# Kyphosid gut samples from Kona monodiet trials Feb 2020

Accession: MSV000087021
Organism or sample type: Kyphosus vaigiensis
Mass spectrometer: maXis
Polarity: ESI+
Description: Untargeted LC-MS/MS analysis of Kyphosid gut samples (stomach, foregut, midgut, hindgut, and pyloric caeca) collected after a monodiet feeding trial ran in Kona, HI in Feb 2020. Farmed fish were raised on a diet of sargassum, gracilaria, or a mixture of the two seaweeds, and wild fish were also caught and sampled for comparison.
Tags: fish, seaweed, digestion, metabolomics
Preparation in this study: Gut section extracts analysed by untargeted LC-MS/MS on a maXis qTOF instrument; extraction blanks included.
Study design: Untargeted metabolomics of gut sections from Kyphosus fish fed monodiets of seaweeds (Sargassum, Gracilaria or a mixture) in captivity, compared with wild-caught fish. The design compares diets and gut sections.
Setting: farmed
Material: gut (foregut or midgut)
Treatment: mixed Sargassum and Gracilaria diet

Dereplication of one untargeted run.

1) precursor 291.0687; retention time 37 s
{"data": {"81.0357": 36, "83.0651": 22, "85.0300": 180, "87.0431": 26, "97.0287": 24, "99.0452": 27, "109.0296": [51, "C6H5O2+"], "114.0922": 44, "115.0392": 33, "118.0862": 77, "127.0386": [173, "C6H7O3+"], "129.0163": [991, "C3H6NaO4+"], "130.0203": 45, "145.0482": 23, "160.0968": 479, "161.0993": 35, "169.9852": 39, "170.9684": 82, "176.0927": 53, "181.0962": 27, "185.0421": [999, "C6H10NaO5+"], "186.0463": 56, "186.1011": 137, "197.0912": 39, "199.1076": 60, "200.1139": 43, "203.0507": 38, "230.1251": 129, "234.0750": 34, "239.0641": 22, "243.0942": 41, "274.1140": 48, "289.1396": 222, "291.0682": [902, "C9H16NaO9+ (precursor)"]}}
C9H16NaO9+; most likely C9H16O9 as [M+Na]+. No structure assigned.

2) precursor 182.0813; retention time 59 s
{"data": {"77.0399": 31, "91.0553": [999, "C7H7+ benzyl/tropylium"], "92.0583": 73, "95.0503": [393, "C6H7O+ from *c1ccc(O)cc1"], "96.0536": 23, "103.0551": [28, "C8H7+"], "105.0462": 28, "107.0500": [175, "C7H7O+ hydroxybenzyl"], "109.0655": [41, "C7H9O+ from *Cc1ccc(O)cc1"], "118.0657": [62, "C8H8N+"], "119.0497": [544, "C8H7O+"], "120.0533": 38, "123.0445": [366, "C7H7O2+"], "124.0484": 26, "136.0761": [492, "C8H10NO+ tyrosine immonium"], "137.0788": 39, "147.0439": [55, "C9H7O2+"]}}
Putatively Tyrosine (C9H11NO3, [M+H]+): c1cc(CC(N)C(=O)O)ccc1O No standard was run, so an isomer is possible.

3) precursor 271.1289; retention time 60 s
{"data": {"123.0682": 60, "124.0763": [80, "C7H10NO+"], "136.0379": 64, "136.0755": [98, "C8H10NO+"], "137.0457": [127, "C4H9O5+"], "138.0547": [192, "C7H8NO2+"], "140.0732": 80, "149.0703": [113, "C8H9N2O+"], "151.0886": 85, "152.0721": 100, "161.0714": [59, "C9H9N2O+"], "163.0856": 108, "165.1030": [139, "C9H13N2O+"], "166.0510": [78, "C8H8NO3+"], "167.0818": [60, "C8H11N2O2+"], "168.0664": [79, "C8H10NO3+"], "172.0958": 109, "179.0825": [239, "C9H11N2O2+"], "181.0991": 112, "183.1123": [128, "C9H15N2O2+"], "185.0932": [78, "C8H13N2O3+"], "195.0769": [82, "C9H11N2O3+"], "197.0921": [660, "C9H13N2O3+"], "199.1072": [157, "C9H15N2O3+"], "203.0814": [60, "C11H11N2O2+"], "210.1019": 70, "211.1070": 176, "212.1147": 303, "214.1307": 738, "215.0811": 109, "225.0848": 76, "241.0815": [999, "C10H13N2O5+"], "242.0843": 126, "256.1053": [282, "C11H16N2O5+•"], "258.1207": [204, "C11H18N2O5+•"], "271.1280": [442, "C12H19N2O5+ (precursor)"]}}
C12H19N2O5+; most likely C12H18N2O5 as [M+H]+. No structure assigned. Likely class: Carboxylic acids and derivatives.
Structure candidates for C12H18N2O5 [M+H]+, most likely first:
CC=NC1=C(OC)C(=NCC(=O)O)CC(O)(CO)C1 (in silico), p=11%
CC=C(N=C1CC(O)(CO)CC(N)=C1OC)C(=O)O, p=7%
none of these, p=82%
